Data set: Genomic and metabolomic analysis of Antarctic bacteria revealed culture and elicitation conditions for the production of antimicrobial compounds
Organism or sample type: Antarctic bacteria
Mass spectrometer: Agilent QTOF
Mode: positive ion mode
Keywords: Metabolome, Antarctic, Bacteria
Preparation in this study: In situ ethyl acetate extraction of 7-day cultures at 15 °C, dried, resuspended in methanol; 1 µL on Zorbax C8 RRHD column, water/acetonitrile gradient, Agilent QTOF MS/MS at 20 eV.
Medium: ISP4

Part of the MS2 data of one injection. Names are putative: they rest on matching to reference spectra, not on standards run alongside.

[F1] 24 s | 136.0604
strong (>30%): 65.0124 [C3HN2+ (C2H5N3 lost)] 55.9326 53.0125 [C2HN2+ (C3H5N3 lost)] 77.0106
medium (5-30%): 55.0282 [C2H3N2+ (C3H3N3 lost)] 53.9382 56.9360
weak (<5%): 68.0272
Result: Composition C5H6N5+; not identified further. Estimated probability 1.00.

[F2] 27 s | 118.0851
strong (>30%): 58.0638 [C3H8N+ (C2H4O2 lost)]
medium (5-30%): 60.9830 72.9322 55.9385
Result: Composition C5H12NO2+; not identified further. Estimated probability 0.93.

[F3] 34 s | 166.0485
strong (>30%): 51.0219 [C4H3+] 80.0483 [C5H6N+ (C3H2O3 lost)] 53.0371 [C4H5+] 74.0157 53.0003
medium (5-30%): 67.0414 65.0374 [C5H5+] 62.0128 63.0249
Result: Ion formula probably C8H8NO3+. Estimated probability 0.54.

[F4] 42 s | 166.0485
strong (>30%): 53.0371 [C4H5+] 52.0170 [C3H2N+] 51.0233 [C4H3+] 63.0234 [C5H3+] 76.0149 50.0141 68.0451 80.0488 [C5H6N+ (C3H2O3 lost)] 74.0162
medium (5-30%): 53.0026 [C3HO+] 115.0491 89.0400 67.0185 [C4H3O+ (C4H5NO2 lost)] 62.0184 59.9304 54.0335 [C3H4N+] 66.0483 72.9381
Result: Ion formula probably C8H8NO3+. Estimated probability 0.64.

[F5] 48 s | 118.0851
strong (>30%): 58.0664 [C3H8N+ (C2H4O2 lost)]
medium (5-30%): 60.9846 51.0234 [C4H3+ (CH9NO2 lost)] 74.0160
Result: Composition C5H12NO2+; not identified further. Estimated probability 0.94.

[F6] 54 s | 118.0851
strong (>30%): 58.0656 [C3H8N+ (C2H4O2 lost)] 53.9349
medium (5-30%): 56.0494 [C3H6N+ (C2H6O2 lost)] 53.0015 [C3HO+ (C2H11NO lost)]
weak (<5%): 55.9359
Result: Composition C5H12NO2+; not identified further. Estimated probability 0.98.

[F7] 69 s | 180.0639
strong (>30%): 51.0214 [C4H3+] 77.0365
medium (5-30%): 65.0354 66.0445 63.0238 [C5H3+] 138.0429 52.0269 92.0473 76.0296
weak (<5%): 55.9336 63.0355 54.0363 88.0281 89.0367 152.0565 50.0171 93.0536
Result: Composition C9H10NO3+; not identified further. Estimated probability 0.99.

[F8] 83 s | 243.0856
strong (>30%): 77.0378 [C6H5+]
medium (5-30%): 51.0219 [C4H3+] 103.0529 [C8H7+] 116.0466 [C3H6N3O2+] 52.0174 [C3H2N+] 78.0408 101.0412 70.9380 90.0408
weak (<5%): 55.0513 102.0427 89.0374 [C7H5+] 63.0215 [C5H3+] 65.0377 [C5H5+] 104.0349 55.9353 152.0596
Result: Level 3: C12H10N4O2 | [M+H]+ | lumichrome or isomer | Cc1cc2nc3nc(O)nc(O)c3nc2cc1C

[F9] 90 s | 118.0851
strong (>30%): 58.0636 [C3H8N+ (C2H4O2 lost)] 51.0222 [C4H3+ (CH9NO2 lost)] 65.0360
medium (5-30%): 50.0134 75.0154 62.0117 52.0295 56.9310 91.0315
weak (<5%): 71.9901
Result: Composition C5H12NO2+; not identified further. Estimated probability 0.96.

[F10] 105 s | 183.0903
strong (>30%): 77.0375 [C6H5+] 101.0380 [C8H5+ (C4H6N2 lost)] 139.0534 [C11H7+ (CH4N2 lost)] 51.0227 [C4H3+] 89.0381 [C7H5+ (C5H6N2 lost)] 63.0216 [C5H3+] 128.0533 113.0385 [C9H5+ (C3H6N2 lost)] 140.0489 [C10H6N+ (C2H5N lost)] 65.0379 [C5H5+] 52.0172 [C3H2N+] 87.0208 80.0468 138.0479 127.0530 [C10H7+ (C2H4N2 lost)]
medium (5-30%): 164.0516 79.0378 90.0418
Result: Likely formula C12H10N2 ([M+H]+, ion C12H11N2+). Estimated probability 0.96.
Structure candidates for C12H10N2 [M+H]+, most likely first: 5,10-dihydrophenazine, c1ccc2c(c1)Nc1ccccc1N2, p=0.07; 9H-carbazol-3-amine, Nc1ccc2[nH]c3ccccc3c2c1, p=0.05; none of these, p=0.88

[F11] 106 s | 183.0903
strong (>30%): 63.0214 [C5H3+] 89.0379 [C7H5+ (C5H6N2 lost)] 51.0222 [C4H3+] 101.0390 [C8H5+ (C4H6N2 lost)] 77.0383 [C6H5+]
medium (5-30%): 127.0512 87.0198 139.0522 [C11H7+ (CH4N2 lost)] 90.0419 53.0381 [C4H5+] 113.0348 126.0461 75.0205 128.0483 [C9H6N+ (C3H5N lost)] 65.0372 [C5H5+] 80.0482 [C5H6N+] 152.0468 140.0468
Result: Likely formula C12H10N2 ([M+H]+, ion C12H11N2+). Estimated probability 0.96.
Structure candidates for C12H10N2 [M+H]+, most likely first: 5,10-dihydrophenazine, c1ccc2c(c1)Nc1ccccc1N2, p=0.07; 9H-carbazol-3-amine, Nc1ccc2[nH]c3ccccc3c2c1, p=0.05; none of these, p=0.88

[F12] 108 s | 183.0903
strong (>30%): 63.0225 [C5H3+] 53.0375 [C4H5+] 77.0383 [C6H5+] 51.0214 [C4H3+] 89.0368 [C7H5+ (C5H6N2 lost)] 114.0315 80.0489 [C5H6N+] 88.0148 113.0330 66.0433
medium (5-30%): 128.0521 127.0535 [C10H7+ (C2H4N2 lost)] 126.0424 64.0283 101.0384 [C8H5+ (C4H6N2 lost)] 78.0359 78.0450 65.0359
Result: Likely formula C12H10N2 ([M+H]+, ion C12H11N2+). Estimated probability 0.94.
Structure candidates for C12H10N2 [M+H]+, most likely first: 5,10-dihydrophenazine, c1ccc2c(c1)Nc1ccccc1N2, p=0.07; 9H-carbazol-3-amine, Nc1ccc2[nH]c3ccccc3c2c1, p=0.05; none of these, p=0.88

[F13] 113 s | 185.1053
strong (>30%): 80.0478 [C5H6N+] 65.0372 [C5H5+] 51.0213 [C4H3+] 53.0368 [C4H5+] 81.0536 54.0319 139.0518 63.0215 [C5H3+]
medium (5-30%): 66.0457 114.0304 75.0203 79.0428 67.0426 92.0507 [C6H6N+ (C6H7N lost)] 116.0590 50.0143 78.0348 [C5H4N+] 140.0451
Result: Likely formula C12H12N2 ([M+H]+, ion C12H13N2+). Estimated probability 0.96.

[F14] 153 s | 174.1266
strong (>30%): 65.0381 [C5H5+] 51.0221 [C4H3+] 77.0369 [C6H5+ (C6H11N lost)] 115.0552 [C9H7+ (C3H9N lost)] 89.0373 [C7H5+ (C5H11N lost)] 63.0216 [C5H3+]
medium (5-30%): 117.0530 78.0400 66.0439 52.0300 91.0534 [C7H7+ (C5H9N lost)] 103.0544 [C8H7+ (C4H9N lost)] 129.0622 74.0147 90.0395 76.0247 64.0267 140.0542
Result: Composition C12H16N+; not identified further. Estimated probability 1.00.

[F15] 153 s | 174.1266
strong (>30%): 77.0377 [C6H5+ (C6H11N lost)] 51.0225 [C4H3+] 65.0383 [C5H5+] 89.0367 [C7H5+ (C5H11N lost)] 115.0547 [C9H7+ (C3H9N lost)]
medium (5-30%): 102.0449 91.0536 [C7H7+ (C5H9N lost)] 52.0253 63.0213 [C5H3+] 116.0575 130.0608 140.0445 87.0108 127.0538 90.0457 78.0372 154.0581 149.0312
Result: Composition C12H16N+; not identified further. Estimated probability 1.00.

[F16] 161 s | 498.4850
strong (>30%): 57.0693 [C4H9+] 88.0746 70.0647
medium (5-30%): 71.0857 [C5H11+] 95.0868 [C7H11+] 67.0531 [C5H7+] 73.0250 58.0623 55.0532 [C4H7+] 85.0955 69.0670 81.0712 [C6H9+]
weak (<5%): 235.1188 255.2332 [C16H31O2+] 102.0894 199.1264 89.0784 93.9863
Result: Composition C31H64NO3+; not identified further. Estimated probability 0.93.

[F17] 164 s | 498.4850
strong (>30%): 57.0691 [C4H9+] 70.0644
medium (5-30%): 88.0746 71.0833 55.0531 [C4H7+] 95.0818 79.0511 69.0688 [C5H9+] 81.0711 [C6H9+] 58.0739 329.0128 58.0641
weak (<5%): 204.1413 73.0270 [C3H5O2+] 102.0922 60.0428 144.9561 443.1473
Result: Composition C31H64NO3+; not identified further. Estimated probability 0.93.

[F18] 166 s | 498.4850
strong (>30%): 57.0696 [C4H9+] 70.0646 88.0745
medium (5-30%): 71.0842 [C5H11+] 55.0537 [C4H7+] 73.0275 [C3H5O2+] 67.0533 [C5H7+] 69.0701 [C5H9+] 81.0706 [C6H9+] 106.0809
weak (<5%): 137.0633 91.0515 59.0317 95.0867 [C7H11+] 85.1010 132.0795 102.0912 100.0738
Result: Composition C31H64NO3+; not identified further. Estimated probability 0.93.

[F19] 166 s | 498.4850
strong (>30%): 57.0686 [C4H9+] 70.0636
medium (5-30%): 88.0751 71.0850 [C5H11+] 55.0529 [C4H7+] 67.0533 [C5H7+] 69.0677 102.0916 186.1211 255.2301 [C16H31O2+] 487.9703 58.0731 170.0982 83.0837 [C6H11+] 148.0664 79.0508
weak (<5%): 175.1269 81.0659
Result: Composition C31H64NO3+; not identified further. Estimated probability 0.93.

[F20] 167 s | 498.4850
strong (>30%): 57.0692 [C4H9+]
medium (5-30%): 70.0635 71.0848 [C5H11+] 88.0747 73.0275 [C3H5O2+] 55.0541 [C4H7+] 95.0839 [C7H11+] 102.0897 58.0643
weak (<5%): 83.0826 106.0865 67.0510 245.1060 128.0574 208.8215 80.0582 82.0699 113.9779
Result: Composition C31H64NO3+; not identified further. Estimated probability 0.93.

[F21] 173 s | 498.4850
strong (>30%): 57.0692 [C4H9+]
medium (5-30%): 88.0756 71.0847 [C5H11+] 70.0632 55.0535 [C4H7+] 89.0770 102.0896 69.0687 [C5H9+] 81.0689 [C6H9+] 95.0859 [C7H11+] 67.0538 [C5H7+]
weak (<5%): 288.1003 255.2315 [C16H31O2+] 83.0828 58.0714 343.0047 72.0893 103.0951
Result: Composition C31H64NO3+; not identified further. Estimated probability 0.93.

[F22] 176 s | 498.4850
strong (>30%): 57.0692 [C4H9+] 70.0645 71.0840 [C5H11+]
medium (5-30%): 88.0754 55.0533 [C4H7+] 102.0875 100.1161 67.0516 69.0680 [C5H9+] 96.0896 85.1017 [C6H13+]
weak (<5%): 71.0649 255.2278 277.1349 58.0631 194.0883 268.2188 109.0993 [C8H13+]
Result: Composition C31H64NO3+; not identified further. Estimated probability 0.93.

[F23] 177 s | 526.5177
strong (>30%): 57.0689 [C4H9+] 70.0652 71.0847 [C5H11+]
medium (5-30%): 88.0752 69.0690 [C5H9+] 55.0507 67.0523 102.0892 73.0264 58.0627 85.0990 56.0482 81.0673
weak (<5%): 83.0838 [C6H11+] 68.0552 495.5273 203.1453 123.1175
Result: Composition C33H68NO3+; not identified further. Estimated probability 0.96.

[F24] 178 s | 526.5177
strong (>30%): 57.0692 [C4H9+] 70.0637
medium (5-30%): 88.0746 71.0845 [C5H11+] 102.0880 69.0713 81.0683 [C6H9+] 67.0534 [C5H7+] 55.0527 [C4H7+] 399.0596 85.0995 [C6H13+]
weak (<5%): 73.0260 58.0735 95.0846 57.0353 418.1223 91.0521 105.0699
Result: Composition C33H68NO3+; not identified further. Estimated probability 0.96.

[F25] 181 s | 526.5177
strong (>30%): 57.0693 [C4H9+] 70.0652
medium (5-30%): 88.0742 71.0839 [C5H11+] 55.0529 [C4H7+] 69.0694 [C5H9+] 73.0266 [C3H5O2+] 83.0832 95.0832 85.1015 [C6H13+] 96.0852 102.0897
weak (<5%): 109.1021 [C8H13+] 204.1422 105.0956 106.0886 283.2622 65.0359
Result: Composition C33H68NO3+; not identified further. Estimated probability 0.96.

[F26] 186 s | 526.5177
strong (>30%): 57.0696 [C4H9+] 70.0647 88.0741 71.0847 [C5H11+]
medium (5-30%): 67.0540 [C5H7+] 55.0531 [C4H7+] 69.0701 [C5H9+] 83.0846 [C6H11+]
weak (<5%): 81.0677 85.1012 [C6H13+] 68.0550 90.0770 109.1017 [C8H13+] 58.0648 73.0278 95.0824 72.0889 72.9951
Result: Composition C33H68NO3+; not identified further. Estimated probability 0.96.

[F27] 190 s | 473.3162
strong (>30%): 57.0695 [C4H9+]
medium (5-30%): 155.0248 249.0669 77.0374 [C6H5+] 91.0545 [C7H7+] 173.0348 [C7H10O3P+] 58.0731 105.0703 [C8H9+] 147.1127 55.0525 [C4H7+]
weak (<5%): 148.1182 104.0589 132.0901 153.0685 95.0447 212.0973 78.0429 117.0697
Result: Composition C29H46O3P+; not identified further. Estimated probability 0.98.

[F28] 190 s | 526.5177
strong (>30%): 57.0695 [C4H9+] 70.0643
medium (5-30%): 88.0761 71.0848 [C5H11+] 55.0530 [C4H7+] 85.1010 [C6H13+] 67.0510 58.0708 95.0834 83.0840 [C6H11+] 69.0669
weak (<5%): 81.0700 [C6H9+] 60.0410 102.0874 103.0496 283.2578 116.1055 74.0581
Result: Composition C33H68NO3+; not identified further. Estimated probability 0.96.

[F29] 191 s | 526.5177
strong (>30%): 57.0693 [C4H9+] 88.0751 70.0646
medium (5-30%): 71.0840 [C5H11+] 55.0529 [C4H7+] 283.2603 [C18H35O2+] 58.0721 95.0814 102.0903
weak (<5%): 109.0996 [C8H13+] 81.0674 106.0849 83.0842 284.2704 67.0500 69.0668 97.0931 253.1818
Result: Composition C33H68NO3+; not identified further. Estimated probability 0.96.
